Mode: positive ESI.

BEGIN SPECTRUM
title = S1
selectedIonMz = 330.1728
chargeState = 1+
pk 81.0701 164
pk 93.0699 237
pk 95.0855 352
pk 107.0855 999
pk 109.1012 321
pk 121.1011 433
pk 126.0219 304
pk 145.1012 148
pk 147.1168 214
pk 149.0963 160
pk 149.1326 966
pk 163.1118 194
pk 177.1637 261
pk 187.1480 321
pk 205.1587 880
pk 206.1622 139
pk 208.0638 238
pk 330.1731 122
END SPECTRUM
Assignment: Level 4: C16H27NO4S | [M+H]+. Retention time: 180 s.
Peak formulas, by exact mass: 81.0701 = C6H9+; 93.0699 = C7H9+; 95.0855 = C7H11+; 107.0855 = C8H11+; 109.1012 = C8H13+; 121.1011 = C9H13+; 126.0219 = C2H8NO3S+; 145.1012 = C11H13+; 147.1168 = C11H15+; 149.0963 = C10H13O+; 149.1326 = C11H17+; 163.1118 = C11H15O+; 177.1637 = C13H21+; 187.1480 = C14H19+; 205.1587 = C14H21O+; 208.0638 = C7H14NO4S+; 330.1731 = C16H28NO4S+ (precursor)

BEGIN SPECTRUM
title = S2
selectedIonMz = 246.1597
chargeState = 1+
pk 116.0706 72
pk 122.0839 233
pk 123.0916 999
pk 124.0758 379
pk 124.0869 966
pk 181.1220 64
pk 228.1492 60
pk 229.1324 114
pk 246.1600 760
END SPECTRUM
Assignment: Tentative composition C14H20N3O+. Confidence 0.60. Retention time: 181 s.
Peak formulas, by exact mass: 122.0839 = C7H10N2+•; 123.0916 = C7H11N2+; 124.0758 = C7H10NO+; 124.0869 = C6H10N3+; 228.1492 = C14H18N3+ loss of H2O; 229.1324 = C14H17N2O+ loss of NH3; 246.1600 = C14H20N3O+ (precursor)

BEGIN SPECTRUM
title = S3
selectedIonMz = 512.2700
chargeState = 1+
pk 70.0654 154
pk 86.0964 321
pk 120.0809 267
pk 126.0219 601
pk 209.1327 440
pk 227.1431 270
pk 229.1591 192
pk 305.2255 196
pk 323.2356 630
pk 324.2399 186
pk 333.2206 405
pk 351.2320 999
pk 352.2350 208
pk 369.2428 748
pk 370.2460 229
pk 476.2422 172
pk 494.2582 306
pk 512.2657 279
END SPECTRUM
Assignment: Ion formula C26H42NO7S+; adduct and structure open. Class: Steroids and steroid derivatives. Confidence 0.99. Retention time: 182 s.
Peak formulas, by exact mass: 70.0654 = C4H8N+; 86.0964 = C5H12N+; 120.0809 = C8H10N+; 126.0219 = C2H8NO3S+; 209.1327 = C16H17+; 227.1431 = C16H19O+; 229.1591 = C16H21O+; 305.2255 = C23H29+; 323.2356 = C23H31O+; 333.2206 = C24H29O+; 351.2320 = C24H31O2+; 369.2428 = C24H33O3+; 494.2582 = C26H40NO6S+ loss of H2O; 512.2657 = C26H42NO7S+ (precursor)

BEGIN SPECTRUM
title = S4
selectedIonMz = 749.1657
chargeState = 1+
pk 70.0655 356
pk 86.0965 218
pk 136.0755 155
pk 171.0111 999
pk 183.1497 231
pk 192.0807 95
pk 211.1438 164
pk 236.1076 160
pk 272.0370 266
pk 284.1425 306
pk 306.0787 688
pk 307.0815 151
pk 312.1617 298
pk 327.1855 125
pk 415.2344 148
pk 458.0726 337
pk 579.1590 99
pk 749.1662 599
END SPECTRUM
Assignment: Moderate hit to Acid Blue 9, CCN(Cc1cccc(S(=O)(=O)[O-])c1)c1ccc(C(=C2C=CC(=[N+](CC)Cc3cccc(S(=O)(=O)O)c3)C=C2)c2ccccc2S(=O)(=O)O)cc1; C37H36N2O9S3 as [M+H]+. The formula is firmer than the structure. (Benzene and substituted derivatives). Retention time: 183 s.
Peak formulas, by exact mass: 136.0755 = C8H10NO+; 171.0111 = C7H7O3S+; 192.0807 = C14H10N+; 236.1076 = C16H14NO+; 272.0370 = C14H10NO3S+; 284.1425 = C21H18N+; 306.0787 = C15H16NO4S+; 312.1617 = C16H26NO3S+; 749.1662 = C37H37N2O9S3+ (precursor)

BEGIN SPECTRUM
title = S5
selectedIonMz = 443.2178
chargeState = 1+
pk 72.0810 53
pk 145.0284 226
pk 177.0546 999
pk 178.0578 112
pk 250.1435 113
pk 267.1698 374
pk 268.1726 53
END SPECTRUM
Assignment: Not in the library, but it fragments like Diferuloyl putrescine (COc1cc(C=CC(=O)NCCCCNC(=O)C=Cc2ccc(O)c(OC)c2)ccc1O) offset by +2.0157 = +H2. Likely C24H30N2O6, observed as [M+H]+. Most simply two more hydrogens (a reduced form), position undetermined. Treat the relationship as a lead only. Retention time: 183 s.
Peak formulas, by exact mass: 145.0284 = C9H5O2+; 177.0546 = C10H9O3+; 250.1435 = C14H20NO3+; 267.1698 = C14H23N2O3+

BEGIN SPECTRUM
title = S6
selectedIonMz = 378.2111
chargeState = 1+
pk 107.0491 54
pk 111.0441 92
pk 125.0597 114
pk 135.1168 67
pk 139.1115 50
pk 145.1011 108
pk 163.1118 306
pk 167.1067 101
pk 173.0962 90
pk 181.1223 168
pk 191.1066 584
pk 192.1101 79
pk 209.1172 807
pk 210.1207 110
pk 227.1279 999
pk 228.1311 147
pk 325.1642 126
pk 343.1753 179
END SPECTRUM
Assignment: Likely formula C17H28O8 ([M+NH4]+, ion C17H32NO8+). Confidence 0.97. Retention time: 184 s.
Peak formulas, by exact mass: 107.0491 = C7H7O+; 111.0441 = C6H7O2+; 125.0597 = C7H9O2+; 135.1168 = C10H15+; 139.1115 = C9H15O+; 145.1011 = C11H13+; 163.1118 = C11H15O+; 167.1067 = C10H15O2+; 173.0962 = C12H13O+; 181.1223 = C11H17O2+; 191.1066 = C12H15O2+; 227.1279 = C12H19O4+; 325.1642 = C17H25O6+ loss of 2 H2O + NH3; 343.1753 = C17H27O7+ loss of H2O + NH3

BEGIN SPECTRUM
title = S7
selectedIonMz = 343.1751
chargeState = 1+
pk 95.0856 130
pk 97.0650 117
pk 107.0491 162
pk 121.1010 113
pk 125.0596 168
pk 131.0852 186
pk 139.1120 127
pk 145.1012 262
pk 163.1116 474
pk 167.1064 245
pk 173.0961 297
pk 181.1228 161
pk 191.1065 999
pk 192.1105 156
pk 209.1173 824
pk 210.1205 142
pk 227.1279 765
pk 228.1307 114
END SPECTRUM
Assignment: Ion formula C17H27O7+; adduct and structure open. Confidence 0.94. Possibly an in-source product of S6. Retention time: 184 s.
Peak formulas, by exact mass: 95.0856 = C7H11+; 97.0650 = C6H9O+; 107.0491 = C7H7O+; 121.1010 = C9H13+; 125.0596 = C7H9O2+; 131.0852 = C10H11+; 139.1120 = C9H15O+; 145.1012 = C11H13+; 163.1116 = C11H15O+; 167.1064 = C10H15O2+; 173.0961 = C12H13O+; 181.1228 = C11H17O2+; 191.1065 = C12H15O2+; 209.1173 = C12H17O3+; 227.1279 = C12H19O4+

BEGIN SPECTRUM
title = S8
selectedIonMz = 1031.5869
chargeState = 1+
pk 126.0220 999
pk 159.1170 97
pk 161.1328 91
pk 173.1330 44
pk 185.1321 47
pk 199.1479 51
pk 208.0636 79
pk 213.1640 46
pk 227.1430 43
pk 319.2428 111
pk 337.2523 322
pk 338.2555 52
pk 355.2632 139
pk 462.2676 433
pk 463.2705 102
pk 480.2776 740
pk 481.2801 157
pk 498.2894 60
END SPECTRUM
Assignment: Ion formula C52H91N2O14S2+; adduct and structure open. Class: Steroids and steroid derivatives. Confidence 1.00. Retention time: 189 s.
Candidates for C26H45NO7S [2M+H]+, with the chance of each: 0.30 taurohyocholic acid, CC(CCC(=O)NCCS(=O)(=O)O)C1CCC2C3C(O)C(O)C4CC(O)CCC4(C)C3CCC12C; 0.70 not listed
Peak formulas, by exact mass: 126.0220 = C2H8NO3S+; 159.1170 = C12H15+; 161.1328 = C12H17+; 173.1330 = C13H17+; 185.1321 = C14H17+; 199.1479 = C15H19+; 208.0636 = C7H14NO4S+; 213.1640 = C16H21+; 227.1430 = C16H19O+; 355.2632 = C24H35O2+

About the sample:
Species: Mus musculus
MS platform: Q Exactive
Preparation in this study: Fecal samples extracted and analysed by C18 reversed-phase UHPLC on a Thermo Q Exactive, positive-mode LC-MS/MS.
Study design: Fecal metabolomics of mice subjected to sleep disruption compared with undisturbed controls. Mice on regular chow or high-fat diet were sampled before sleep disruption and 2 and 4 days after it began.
This injection: time: before sleep disruption; treatment: sleep disruption; latitude and longitude as deposited: 42.06 N, 87.67 W; strain: C57BL/6N; medium: high-fat diet; material: feces; method: C18 RP UHPLC, Q Exactive, positive mode
Title: ONR MouseStudy
MassIVE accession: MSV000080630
